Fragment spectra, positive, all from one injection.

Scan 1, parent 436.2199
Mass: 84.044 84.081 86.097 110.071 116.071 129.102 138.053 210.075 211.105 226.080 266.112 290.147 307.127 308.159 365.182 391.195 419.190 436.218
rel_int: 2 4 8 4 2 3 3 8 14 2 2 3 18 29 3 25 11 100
C18H31N5NaO6+; most likely C18H31N5O6 as [M+Na]+. No structure assigned. Class: Polypeptides. Eluted at 2.0 min.
Possible structures for C18H31N5O6 [M+Na]+ (probability): CC(C)CC(N)C(=O)NCC(=O)N1CCCC1C(=O)NC(CCC(N)=O)C(=O)O (in silico) 7% | CCC(C)C(N)C(=O)NCC(=O)N1CCCC1C(=O)NC(CCC(N)=O)C(=O)O (in silico) 3% | other 90%
Assigned peaks: 84.044 C4H6NO+ | 84.081 C5H10N+ | 86.097 C5H12N+ | 110.071 C5H8N3+ | 116.071 C5H10NO2+ | 129.102 C6H13N2O+ | 138.053 C5H9NNaO2+ | 226.080 C7H13N3NaO4+ | 266.112 C10H17N3NaO4+ | 307.127 C13H20N2NaO5+ | 308.159 C13H23N3NaO4+ | 365.182 C17H25N4O5+ | 391.195 C17H28N4NaO5+ | 419.190 C18H28N4NaO6+ | 436.218 precursor

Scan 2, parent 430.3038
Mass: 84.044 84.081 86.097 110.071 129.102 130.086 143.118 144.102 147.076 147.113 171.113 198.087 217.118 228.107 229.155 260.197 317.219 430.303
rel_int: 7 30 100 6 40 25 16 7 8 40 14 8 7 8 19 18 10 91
C20H40N5O5+; most likely C20H39N5O5 as [M+H]+. No structure assigned. Class: Polypeptides. Eluted at 2.0 min.
Assigned peaks: 84.044 C4H6NO+ | 84.081 C5H10N+ | 86.097 C5H12N+ | 110.071 C5H8N3+ | 129.102 C6H13N2O+ | 130.086 C6H12NO2+ | 143.118 C7H15N2O+ | 144.102 C7H14NO2+ | 147.076 C5H11N2O3+ | 147.113 C6H15N2O2+ | 171.113 C8H15N2O2+ | 198.087 C8H12N3O3+ | 217.118 C9H17N2O4+ | 229.155 C11H21N2O3+ | 260.197 C12H26N3O3+ | 317.219 C14H29N4O4+ | 430.303 precursor

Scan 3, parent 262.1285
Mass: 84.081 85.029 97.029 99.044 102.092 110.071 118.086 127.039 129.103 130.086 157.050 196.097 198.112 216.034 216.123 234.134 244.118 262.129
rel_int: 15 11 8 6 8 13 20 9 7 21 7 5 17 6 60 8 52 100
Ion formula probably C11H20NO6+. Class: Carboxylic acids and derivatives. Eluted at 0.5 min.
Assigned peaks: 84.081 C5H10N+ | 85.029 C4H5O2+ | 97.029 C5H5O2+ | 99.044 C5H7O2+ | 102.092 C5H12NO+ | 118.086 C5H12NO2+ | 127.039 C6H7O3+ | 130.086 C6H12NO2+ | 157.050 C7H9O4+ | 196.097 C10H14NO3+ | 198.112 C10H16NO3+ | 216.123 C10H18NO4+ | 234.134 C10H20NO5+ | 244.118 C11H18NO5+ | 262.129 precursor

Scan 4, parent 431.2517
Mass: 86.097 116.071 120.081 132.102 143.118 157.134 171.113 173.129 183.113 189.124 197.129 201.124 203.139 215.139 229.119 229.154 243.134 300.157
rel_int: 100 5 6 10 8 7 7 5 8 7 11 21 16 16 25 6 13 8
C19H35N4O7+; most likely C19H34N4O7 as [M+H]+. No structure assigned. Eluted at 2.1 min.
Assigned peaks: 86.097 C5H12N+ | 116.071 C5H10NO2+ | 120.081 C8H10N+ | 132.102 C6H14NO2+ | 143.118 C7H15N2O+ | 157.134 C8H17N2O+ | 171.113 C8H15N2O2+ | 173.129 C8H17N2O2+ | 183.113 C9H15N2O2+ | 189.124 C8H17N2O3+ | 197.129 C10H17N2O2+ | 201.124 C9H17N2O3+ | 203.139 C9H19N2O3+ | 215.139 C10H19N2O3+ | 229.119 C10H17N2O4+ | 243.134 C11H19N2O4+ | 300.157 C13H22N3O5+

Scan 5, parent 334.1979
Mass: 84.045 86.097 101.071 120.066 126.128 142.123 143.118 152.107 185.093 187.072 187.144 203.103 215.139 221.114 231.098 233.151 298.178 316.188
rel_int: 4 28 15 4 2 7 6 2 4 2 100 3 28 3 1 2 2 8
C14H28N3O6+; most likely C14H27N3O6 as [M+H]+. No structure assigned. Class: Polypeptides. Eluted at 0.9 min.
Possible structures for C14H27N3O6 [M+H]+ (probability): Thr-Leu-Thr, CC(C)CC(NC(=O)C(N)C(C)O)C(=O)NC(C(=O)O)C(C)O 19% | Thr-Ile-Thr, CCC(C)C(NC(=O)C(N)C(C)O)C(=O)NC(C(=O)O)C(C)O 11% | other 70%
Assigned peaks: 86.097 C5H12N+ | 101.071 C4H9N2O+ | 120.066 C4H10NO3+ | 142.123 C8H16NO+ | 143.118 C7H15N2O+ | 185.093 C8H13N2O3+ | 187.144 C9H19N2O2+ | 215.139 C10H19N2O3+ | 316.188 C14H26N3O5+

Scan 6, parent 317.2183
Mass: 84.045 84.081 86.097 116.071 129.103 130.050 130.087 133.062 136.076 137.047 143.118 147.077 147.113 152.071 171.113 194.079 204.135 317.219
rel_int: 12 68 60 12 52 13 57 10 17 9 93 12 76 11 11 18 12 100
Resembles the [M+H]+ spectrum of isoleucylisoleucyllysine (CCC(C)C(N)C(=O)NC(C(=O)NC(CCCCN)C(=O)O)C(C)CC, m/z 373.2809); the precursor differs by -C4H8. Ion C14H29N4O4+, neutral C14H28N4O4. The scaffold is a hypothesis. Eluted at 0.6 min.
Assigned peaks: 84.045 C4H6NO+ | 84.081 C5H10N+ | 86.097 C5H12N+ | 116.071 C5H10NO2+ | 129.103 C6H13N2O+ | 130.050 C5H8NO3+ | 130.087 C6H12NO2+ | 136.076 C8H10NO+ | 143.118 C7H15N2O+ | 147.113 C6H15N2O2+ | 171.113 C8H15N2O2+ | 204.135 C8H18N3O3+ | 317.219 precursor

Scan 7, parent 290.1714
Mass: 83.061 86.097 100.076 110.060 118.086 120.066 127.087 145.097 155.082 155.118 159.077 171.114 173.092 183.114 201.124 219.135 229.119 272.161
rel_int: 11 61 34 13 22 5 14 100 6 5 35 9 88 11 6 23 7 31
C12H24N3O5+; most likely C12H23N3O5 as [M+H]+. No structure assigned. Eluted at 0.8 min.
Assigned peaks: 83.061 C4H7N2+ | 86.097 C5H12N+ | 100.076 C5H10NO+ | 110.060 C6H8NO+ | 118.086 C5H12NO2+ | 120.066 C4H10NO3+ | 127.087 C6H11N2O+ | 145.097 C6H13N2O2+ | 155.082 C7H11N2O2+ | 155.118 C8H15N2O+ | 159.077 C6H11N2O3+ | 171.114 C8H15N2O2+ | 173.092 C7H13N2O3+ | 183.114 C9H15N2O2+ | 201.124 C9H17N2O3+ | 219.135 C9H19N2O4+ | 229.119 C10H17N2O4+ | 272.161 C12H22N3O4+

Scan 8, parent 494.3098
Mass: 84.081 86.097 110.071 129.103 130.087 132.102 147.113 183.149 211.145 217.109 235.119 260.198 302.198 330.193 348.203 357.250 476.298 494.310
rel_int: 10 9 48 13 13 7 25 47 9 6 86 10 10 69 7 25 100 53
C23H40N7O5+; most likely C23H39N7O5 as [M+H]+. No structure assigned. Class: Polypeptides. Eluted at 0.6 min.
Possible structures for C23H39N7O5 [M+H]+ (probability): CC(C)CC(NC(=O)C1CCCN1C(=O)C(N)Cc1cnc[nH]1)C(=O)NC(CCCCN)C(=O)O (in silico) 7% | CCC(C)C(NC(=O)C1CCCN1C(=O)C(N)Cc1cnc[nH]1)C(=O)NC(CCCCN)C(=O)O (in silico) 3% | other 90%
Assigned peaks: 84.081 C5H10N+ | 86.097 C5H12N+ | 110.071 C5H8N3+ | 129.103 C6H13N2O+ | 130.087 C6H12NO2+ | 132.102 C6H14NO2+ | 147.113 C6H15N2O2+ | 183.149 C10H19N2O+ | 211.145 C11H19N2O2+ | 217.109 C11H13N4O+ | 235.119 C11H15N4O2+ | 302.198 C16H24N5O+ | 330.193 C17H24N5O2+ | 348.203 C17H26N5O3+ | 357.250 C17H33N4O4+ | 476.298 C23H38N7O4+ | 494.310 precursor

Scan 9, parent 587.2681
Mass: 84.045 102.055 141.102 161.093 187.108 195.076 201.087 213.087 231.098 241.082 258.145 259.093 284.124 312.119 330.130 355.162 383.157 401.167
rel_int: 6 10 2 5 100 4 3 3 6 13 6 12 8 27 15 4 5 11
C24H39N6O11+; most likely C24H38N6O11 as [M+H]+. No structure assigned. Class: Polypeptides. Eluted at 0.8 min.
Possible structures for C24H38N6O11 [M+H]+ (probability): CC(NC(=O)C1CCCN1C(=O)C(C)NC(=O)C(C)NC(=O)C(CCC(=O)O)NC(=O)C(N)CCC(=O)O)C(=O)O (in silico) 20% | other 80%
Assigned peaks: 84.045 C4H6NO+ | 102.055 C4H8NO2+ | 161.093 C6H13N2O3+ | 187.108 C8H15N2O3+ | 231.098 C9H15N2O5+ | 241.082 C10H13N2O5+ | 258.145 C11H20N3O4+ | 259.093 C10H15N2O6+ | 284.124 C12H18N3O5+ | 312.119 C13H18N3O6+ | 330.130 C13H20N3O7+ | 401.167 C16H25N4O8+

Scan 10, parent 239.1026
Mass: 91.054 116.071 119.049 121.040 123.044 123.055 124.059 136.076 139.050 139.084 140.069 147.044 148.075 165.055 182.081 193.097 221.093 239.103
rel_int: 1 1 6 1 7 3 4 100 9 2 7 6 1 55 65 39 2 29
[M+H]+, C11H14N2O4, NCC(O)=NC(Cc1ccc(O)cc1)C(=O)O, Gly-Tyr [level 2]. (Organic acids and derivatives / Carboxylic acids and derivatives). Eluted at 0.8 min.
Assigned peaks: 91.054 C7H7+ benzyl/tropylium | 119.049 C8H7O+ | 123.044 C7H7O2+ | 136.076 C8H10NO+ tyrosine immonium | 147.044 C9H7O2+ | 165.055 C9H9O3+ (*C(Cc1ccc(O)cc1)C(=O)O) | 182.081 C9H12NO3+ | 193.097 C10H13N2O2+ | 239.103 precursor

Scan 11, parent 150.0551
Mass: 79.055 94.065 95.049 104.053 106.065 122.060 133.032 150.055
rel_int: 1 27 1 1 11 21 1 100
Ion formula C8H8NO2+; adduct and structure open. Class: Pyridines and derivatives. Eluted at 0.8 min.
Possible structures for C8H9NO3 [M+H-H2O]+ (probability): Pyridoxal, Cc1ncc(CO)c(C=O)c1O 30% | other 70%
Assigned peaks: 94.065 C6H8N+ | 106.065 C7H8N+ | 122.060 C7H8NO+ | 150.055 precursor

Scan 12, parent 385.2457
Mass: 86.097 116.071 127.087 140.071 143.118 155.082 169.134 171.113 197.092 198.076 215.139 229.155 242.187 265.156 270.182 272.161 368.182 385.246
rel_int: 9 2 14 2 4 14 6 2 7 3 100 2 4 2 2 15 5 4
C18H33N4O5+; most likely C18H32N4O5 as [M+H]+. No structure assigned. Class: Polypeptides. Eluted at 2.1 min.
Possible structures for C18H32N4O5 [M+H]+ (probability): CCC(C)C(N)C(=O)NCC(=O)N1CCCC1C(=O)NC(C(=O)O)C(C)C (in silico) 11% | CC(C)CC(N)C(=O)NCC(=O)N1CCCC1C(=O)NC(C(=O)O)C(C)C (in silico) 11% | other 78%
Assigned peaks: 86.097 C5H12N+ | 127.087 C6H11N2O+ | 143.118 C7H15N2O+ | 155.082 C7H11N2O2+ | 169.134 C9H17N2O+ | 197.092 C9H13N2O3+ | 215.139 C10H19N2O3+ | 242.187 C12H24N3O2+ | 272.161 C12H22N3O4+ | 385.246 precursor

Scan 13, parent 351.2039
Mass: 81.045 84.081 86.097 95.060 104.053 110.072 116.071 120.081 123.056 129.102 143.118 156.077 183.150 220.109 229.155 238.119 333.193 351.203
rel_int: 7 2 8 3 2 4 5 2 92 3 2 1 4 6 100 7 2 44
C17H27N4O4+; most likely C17H26N4O4 as [M+H]+. No structure assigned. Class: Carboxylic acids and derivatives. Eluted at 2.1 min.
Assigned peaks: 81.045 C4H5N2+ | 86.097 C5H12N+ | 116.071 C5H10NO2+ | 123.056 C6H7N2O+ | 220.109 C11H14N3O2+ | 229.155 C11H21N2O3+ | 238.119 C11H16N3O3+ | 351.203 precursor

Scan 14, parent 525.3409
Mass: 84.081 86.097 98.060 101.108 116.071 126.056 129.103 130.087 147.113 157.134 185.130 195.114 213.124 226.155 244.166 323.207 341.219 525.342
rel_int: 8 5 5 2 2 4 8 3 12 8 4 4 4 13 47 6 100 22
C25H45N6O6+; most likely C25H44N6O6 as [M+H]+. No structure assigned. Class: Polypeptides. Eluted at 0.7 min.
Possible structures for C25H44N6O6 [M+H]+ (probability): CCC(C)C(NC(=O)C(C)N)C(=O)N1CCCC1C(=O)N1CCCC1C(=O)NC(CCCCN)C(=O)O (in silico) 15% | CC(C)CC(NC(=O)C(C)N)C(=O)N1CCCC1C(=O)N1CCCC1C(=O)NC(CCCCN)C(=O)O (in silico) 9% | other 76%
Assigned peaks: 84.081 C5H10N+ | 86.097 C5H12N+ | 98.060 C5H8NO+ | 126.056 C6H8NO2+ | 129.103 C6H13N2O+ | 147.113 C6H15N2O2+ | 157.134 C8H17N2O+ | 195.114 C10H15N2O2+ | 226.155 C11H20N3O2+ | 244.166 C11H22N3O3+ | 323.207 C16H27N4O3+ | 341.219 C16H29N4O4+ | 525.342 precursor

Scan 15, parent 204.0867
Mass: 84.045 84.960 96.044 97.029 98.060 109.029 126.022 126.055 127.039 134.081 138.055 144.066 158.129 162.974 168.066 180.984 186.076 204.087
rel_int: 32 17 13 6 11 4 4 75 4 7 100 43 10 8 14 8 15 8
[M+H-H2O]+, C8H15NO6, CC(O)=NC1C(O)OC(CO)C(O)C1O, N-acetylglucosamine [level 2] Could also be N-Acetyl-D-Mannosamine (CC(=O)NC(C=O)C(O)C(O)C(O)CO). Compound class: Organic oxygen compounds > Organooxygen compounds. Eluted at 0.5 min.
Assigned peaks: 84.045 C4H6NO+ | 96.044 C5H6NO+ | 97.029 C5H5O2+ | 98.060 C5H8NO+ | 109.029 C6H5O2+ | 126.055 C6H8NO2+ | 127.039 C6H7O3+ | 138.055 C7H8NO2+ | 144.066 C6H10NO3+ | 168.066 C8H10NO3+ | 186.076 C8H12NO4+ | 204.087 precursor

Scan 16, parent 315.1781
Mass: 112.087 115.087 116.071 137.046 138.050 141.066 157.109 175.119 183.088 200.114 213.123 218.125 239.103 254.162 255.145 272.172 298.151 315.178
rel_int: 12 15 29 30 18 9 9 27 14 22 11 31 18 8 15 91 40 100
C12H23N6O4+; most likely C12H22N6O4 as [M+H]+. No structure assigned. Class: Polypeptides. Eluted at 0.7 min.
Assigned peaks: 112.087 C5H10N3+ | 115.087 C5H11N2O+ | 116.071 C5H10NO2+ | 137.046 C5H5N4O+ | 141.066 C6H9N2O2+ | 157.109 C6H13N4O+ | 175.119 C6H15N4O2+ | 183.088 C7H11N4O2+ | 200.114 C7H14N5O2+ | 213.123 C10H17N2O3+ | 218.125 C7H16N5O3+ | 254.162 C11H20N5O2+ | 255.145 C11H19N4O3+ | 272.172 C11H22N5O3+ | 298.151 C12H20N5O4+ | 315.178 precursor

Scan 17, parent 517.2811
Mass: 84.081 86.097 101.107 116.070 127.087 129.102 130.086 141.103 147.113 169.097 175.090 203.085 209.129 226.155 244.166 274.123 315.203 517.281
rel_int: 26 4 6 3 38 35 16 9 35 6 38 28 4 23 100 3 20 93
C22H41N6O6S+; most likely C22H40N6O6S as [M+H]+. No structure assigned. Class: Polypeptides. Eluted at 0.6 min.
Possible structures for C22H40N6O6S [M+H]+ (probability): CSCCC(NC(=O)C(C)N)C(=O)NC(C)C(=O)N1CCCC1C(=O)NC(CCCCN)C(=O)O (in silico) 19% | other 81%
Assigned peaks: 84.081 C5H10N+ | 101.107 C5H13N2+ | 127.087 C6H11N2O+ | 129.102 C6H13N2O+ | 130.086 C6H12NO2+ | 141.103 C7H13N2O+ | 147.113 C6H15N2O2+ | 169.097 C8H13N2O2+ | 175.090 C7H15N2OS+ | 226.155 C11H20N3O2+ | 244.166 C11H22N3O3+ | 315.203 C14H27N4O4+ | 517.281 precursor

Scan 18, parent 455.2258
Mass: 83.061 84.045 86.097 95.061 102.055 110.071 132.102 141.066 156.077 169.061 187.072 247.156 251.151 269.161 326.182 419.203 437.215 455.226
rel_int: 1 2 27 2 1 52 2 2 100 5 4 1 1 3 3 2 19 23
C19H31N6O7+; most likely C19H30N6O7 as [M+H]+. No structure assigned. Class: Polypeptides. Eluted at 0.6 min.
Possible structures for C19H30N6O7 [M+H]+ (probability): CCC(C)C(NC(=O)CNC(=O)C(N)CCC(=O)O)C(=O)NC(Cc1cnc[nH]1)C(=O)O (in silico) 12% | CC(C)CC(NC(=O)CNC(=O)C(N)CCC(=O)O)C(=O)NC(Cc1cnc[nH]1)C(=O)O (in silico) 4% | other 84%
Assigned peaks: 86.097 C5H12N+ | 110.071 C5H8N3+ | 156.077 C6H10N3O2+ | 169.061 C7H9N2O3+ | 187.072 C7H11N2O4+ | 437.215 C19H29N6O6+ | 455.226 precursor

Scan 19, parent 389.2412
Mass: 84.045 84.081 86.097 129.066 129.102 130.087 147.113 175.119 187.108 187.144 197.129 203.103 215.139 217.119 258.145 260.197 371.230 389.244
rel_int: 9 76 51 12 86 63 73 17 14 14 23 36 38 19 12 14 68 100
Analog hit: glutaminylleucyllysine | CC(C)CC(NC(=O)C(N)CCC(N)=O)C(=O)NC(CCCCN)C(=O)O | [M+H]+ | delta +0.9840 | +O -HN. So [M+H]+ of C17H32N4O6. The link is tentative. Eluted at 0.6 min.
Assigned peaks: 84.045 C4H6NO+ | 84.081 C5H10N+ | 86.097 C5H12N+ | 129.066 C5H9N2O2+ | 129.102 C6H13N2O+ | 130.087 C6H12NO2+ | 147.113 C6H15N2O2+ | 175.119 C6H15N4O2+ | 187.108 C8H15N2O3+ | 187.144 C9H19N2O2+ | 197.129 C10H17N2O2+ | 215.139 C10H19N2O3+ | 258.145 C11H20N3O4+ | 260.197 C12H26N3O3+ | 371.230 C17H31N4O5+ | 389.244 precursor

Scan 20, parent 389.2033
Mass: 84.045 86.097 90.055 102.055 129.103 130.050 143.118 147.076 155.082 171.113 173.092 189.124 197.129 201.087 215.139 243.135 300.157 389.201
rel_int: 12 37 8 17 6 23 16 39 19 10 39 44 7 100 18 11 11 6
C16H29N4O7+; most likely C16H28N4O7 as [M+H]+. No structure assigned. Class: Polypeptides. Eluted at 0.8 min.
Assigned peaks: 84.045 C4H6NO+ | 86.097 C5H12N+ | 90.055 C3H8NO2+ | 102.055 C4H8NO2+ | 129.103 C6H13N2O+ | 130.050 C5H8NO3+ | 143.118 C7H15N2O+ | 147.076 C5H11N2O3+ | 155.082 C7H11N2O2+ | 171.113 C8H15N2O2+ | 173.092 C7H13N2O3+ | 189.124 C8H17N2O3+ | 197.129 C10H17N2O2+ | 201.087 C8H13N2O4+ | 215.139 C10H19N2O3+ | 243.135 C11H19N2O4+ | 300.157 C13H22N3O5+ | 389.201 precursor

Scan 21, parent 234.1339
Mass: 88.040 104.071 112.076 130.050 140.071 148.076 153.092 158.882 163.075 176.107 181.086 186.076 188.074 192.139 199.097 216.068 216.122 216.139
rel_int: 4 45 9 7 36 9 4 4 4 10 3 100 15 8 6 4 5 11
C10H20NO5+; most likely C10H19NO5 as [M+H]+. No structure assigned. Class: Carboxylic acids and derivatives. Eluted at 2.1 min.
Possible structures for C10H19NO5 [M+H]+ (probability): Hopantenic acid, CC(C)(CO)C(O)C(=O)NCCCC(=O)O 26% | Methyl pantothenate, COC(=O)CCNC(=O)C(O)C(C)(C)CO 6% | CC(CNC(=O)C(O)C(C)(C)CO)C(=O)O 4% | other 64%
Assigned peaks: 88.040 C3H6NO2+ | 104.071 C4H10NO2+ | 112.076 C6H10NO+ | 130.050 C5H8NO3+ | 140.071 C7H10NO2+ | 148.076 C9H10NO+ | 163.075 C10H11O2+ | 186.076 C8H12NO4+ | 199.097 C10H15O4+

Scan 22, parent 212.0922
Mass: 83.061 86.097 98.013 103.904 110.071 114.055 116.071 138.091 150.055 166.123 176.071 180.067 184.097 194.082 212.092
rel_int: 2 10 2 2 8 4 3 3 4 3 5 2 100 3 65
Ion formula C10H14NO4+; adduct and structure open. Eluted at 2.1 min.
Assigned peaks: 150.055 C8H8NO2+ | 176.071 C10H10NO2+ | 184.097 C9H14NO3+ | 212.092 precursor

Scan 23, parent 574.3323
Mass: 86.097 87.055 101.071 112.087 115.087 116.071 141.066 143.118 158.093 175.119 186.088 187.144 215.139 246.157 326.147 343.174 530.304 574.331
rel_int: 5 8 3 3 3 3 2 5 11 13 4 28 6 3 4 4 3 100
C23H44N9O8+; most likely C23H43N9O8 as [M+H]+. No structure assigned. Class: Polypeptides. Eluted at 0.7 min.
Possible structures for C23H43N9O8 [M+H]+ (probability): CC(C)CC(NC(=O)C(N)C(C)O)C(=O)NC(CC(N)=O)C(=O)NC(C)C(=O)NC(CCCNC(=N)N)C(=O)O (in silico) 13% | other 87%
Assigned peaks: 86.097 C5H12N+ | 87.055 C3H7N2O+ | 101.071 C4H9N2O+ | 112.087 C5H10N3+ | 115.087 C5H11N2O+ | 116.071 C5H10NO2+ | 141.066 C6H9N2O2+ | 143.118 C7H15N2O+ | 158.093 C6H12N3O2+ | 175.119 C6H15N4O2+ | 186.088 C7H12N3O3+ | 187.144 C9H19N2O2+ | 215.139 C10H19N2O3+ | 246.157 C9H20N5O3+ | 326.147 C13H20N5O5+ | 343.174 C13H23N6O5+ | 530.304 C21H40N9O7+ | 574.331 precursor

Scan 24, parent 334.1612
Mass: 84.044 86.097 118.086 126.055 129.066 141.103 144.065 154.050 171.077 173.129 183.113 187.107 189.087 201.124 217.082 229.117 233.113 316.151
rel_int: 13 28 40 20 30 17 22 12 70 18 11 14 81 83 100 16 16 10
C13H24N3O7+; most likely C13H23N3O7 as [M+H]+. No structure assigned. Eluted at 0.8 min.
Possible structures for C13H23N3O7 [M+H]+ (probability): Thr-Asp-Val, CC(C)C(NC(=O)C(CC(=O)O)NC(=O)C(N)C(C)O)C(=O)O 30% | Asp-Thr-Val, CC(C)C(NC(=O)C(NC(=O)C(N)CC(=O)O)C(C)O)C(=O)O 5% | other 65%
Assigned peaks: 84.044 C4H6NO+ | 86.097 C5H12N+ | 118.086 C5H12NO2+ | 126.055 C6H8NO2+ | 129.066 C5H9N2O2+ | 141.103 C7H13N2O+ | 144.065 C6H10NO3+ | 154.050 C7H8NO3+ | 171.077 C7H11N2O3+ | 173.129 C8H17N2O2+ | 183.113 C9H15N2O2+ | 187.107 C8H15N2O3+ | 189.087 C7H13N2O4+ | 201.124 C9H17N2O3+ | 217.082 C8H13N2O5+ | 233.113 C9H17N2O5+ | 316.151 C13H22N3O6+

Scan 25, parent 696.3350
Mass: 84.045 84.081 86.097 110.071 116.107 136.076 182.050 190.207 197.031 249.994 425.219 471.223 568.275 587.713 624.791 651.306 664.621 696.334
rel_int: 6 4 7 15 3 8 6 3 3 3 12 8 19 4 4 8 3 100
C32H47N7NaO9+; most likely C32H47N7O9 as [M+Na]+. No structure assigned. This ion alone may not settle the call. Eluted at 2.1 min.
Assigned peaks: 84.045 C4H6NO+ | 84.081 C5H10N+ | 86.097 C5H12N+ | 110.071 C5H8N3+ | 116.107 C6H14NO+ | 136.076 C8H10NO+ | 197.031 C6H5N4O4+ | 696.334 precursor

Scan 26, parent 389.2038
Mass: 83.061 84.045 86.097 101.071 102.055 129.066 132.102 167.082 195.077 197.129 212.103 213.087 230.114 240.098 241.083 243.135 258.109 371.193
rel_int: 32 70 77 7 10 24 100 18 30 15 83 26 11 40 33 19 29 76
C16H29N4O7+; most likely C16H28N4O7 as [M+H]+. No structure assigned. Class: Carboxylic acids and derivatives. Eluted at 1.7 min.
Possible structures for C16H28N4O7 [M+H]+ (probability): Gln-Glu-Leu, CC(C)CC(NC(=O)C(CCC(=O)O)NC(=O)C(N)CCC(N)=O)C(=O)O 34% | Gln-Glu-Ile, CCC(C)C(NC(=O)C(CCC(=O)O)NC(=O)C(N)CCC(N)=O)C(=O)O 9% | Glu-Gln-Leu, CC(C)CC(NC(=O)C(CCC(N)=O)NC(=O)C(N)CCC(=O)O)C(=O)O 8% | other 49%
Assigned peaks: 83.061 C4H7N2+ | 84.045 C4H6NO+ | 86.097 C5H12N+ | 101.071 C4H9N2O+ | 102.055 C4H8NO2+ | 129.066 C5H9N2O2+ | 132.102 C6H14NO2+ | 167.082 C8H11N2O2+ | 195.077 C9H11N2O3+ | 197.129 C10H17N2O2+ | 212.103 C9H14N3O3+ | 213.087 C9H13N2O4+ | 230.114 C9H16N3O4+ | 240.098 C10H14N3O4+ | 241.083 C10H13N2O5+ | 243.135 C11H19N2O4+ | 258.109 C10H16N3O5+ | 371.193 C16H27N4O6+

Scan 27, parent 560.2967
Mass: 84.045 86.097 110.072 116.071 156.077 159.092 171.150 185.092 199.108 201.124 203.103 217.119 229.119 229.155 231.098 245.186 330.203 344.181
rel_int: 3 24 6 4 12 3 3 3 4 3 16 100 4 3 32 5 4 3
C24H42N5O10+; most likely C24H41N5O10 as [M+H]+. No structure assigned. Class: Polypeptides. Eluted at 2.1 min.
Possible structures for C24H41N5O10 [M+H]+ (probability): CCC(C)C(NC(=O)C(CCC(=O)O)NC(=O)C(N)C(C)O)C(=O)N1CCCC1C(=O)NC(C(=O)O)C(C)O (in silico) 12% | CC(C)CC(NC(=O)C(CCC(=O)O)NC(=O)C(N)C(C)O)C(=O)N1CCCC1C(=O)NC(C(=O)O)C(C)O (in silico) 7% | other 81%
Assigned peaks: 86.097 C5H12N+ | 110.072 C5H8N3+ | 116.071 C5H10NO2+ | 156.077 C6H10N3O2+ | 203.103 C8H15N2O4+ | 217.119 C9H17N2O4+ | 229.119 C10H17N2O4+ | 231.098 C9H15N2O5+ | 245.186 C12H25N2O3+ | 330.203 C15H28N3O5+

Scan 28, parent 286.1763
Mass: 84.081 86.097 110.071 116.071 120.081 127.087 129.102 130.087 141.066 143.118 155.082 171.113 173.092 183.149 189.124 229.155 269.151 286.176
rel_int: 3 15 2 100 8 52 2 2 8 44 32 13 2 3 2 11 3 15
Ion formula C13H24N3O4+; adduct and structure open. Class: Carboxylic acids and derivatives. May be an in-source fragment. Eluted at 2.0 min.
Assigned peaks: 86.097 C5H12N+ | 116.071 C5H10NO2+ | 120.081 C8H10N+ | 127.087 C6H11N2O+ | 141.066 C6H9N2O2+ | 143.118 C7H15N2O+ | 155.082 C7H11N2O2+ | 171.113 C8H15N2O2+ | 229.155 C11H21N2O3+ | 286.176 precursor

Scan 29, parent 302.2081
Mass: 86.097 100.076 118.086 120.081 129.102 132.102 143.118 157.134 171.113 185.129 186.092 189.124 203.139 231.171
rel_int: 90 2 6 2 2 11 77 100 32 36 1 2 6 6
C14H28N3O4+; most likely C14H27N3O4 as [M+H]+. No structure assigned. Eluted at 2.1 min.
Possible structures for C14H27N3O4 [M+H]+ (probability): Ala-Val-Leu, CC(C)CC(NC(=O)C(NC(=O)C(C)N)C(C)C)C(=O)O 9% | Ala-Val-Ile, CCC(C)C(NC(=O)C(NC(=O)C(C)N)C(C)C)C(=O)O 6% | other 85%
Assigned peaks: 86.097 C5H12N+ | 118.086 C5H12NO2+ | 132.102 C6H14NO2+ | 143.118 C7H15N2O+ | 157.134 C8H17N2O+ | 171.113 C8H15N2O2+ | 185.129 C9H17N2O2+ | 203.139 C9H19N2O3+ | 231.171 C11H23N2O3+

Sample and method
Organism: Mus musculus
MS platform: Q Exactive
Run details: material: feces
Title: IHCair BSH mouse fecal QE
Repository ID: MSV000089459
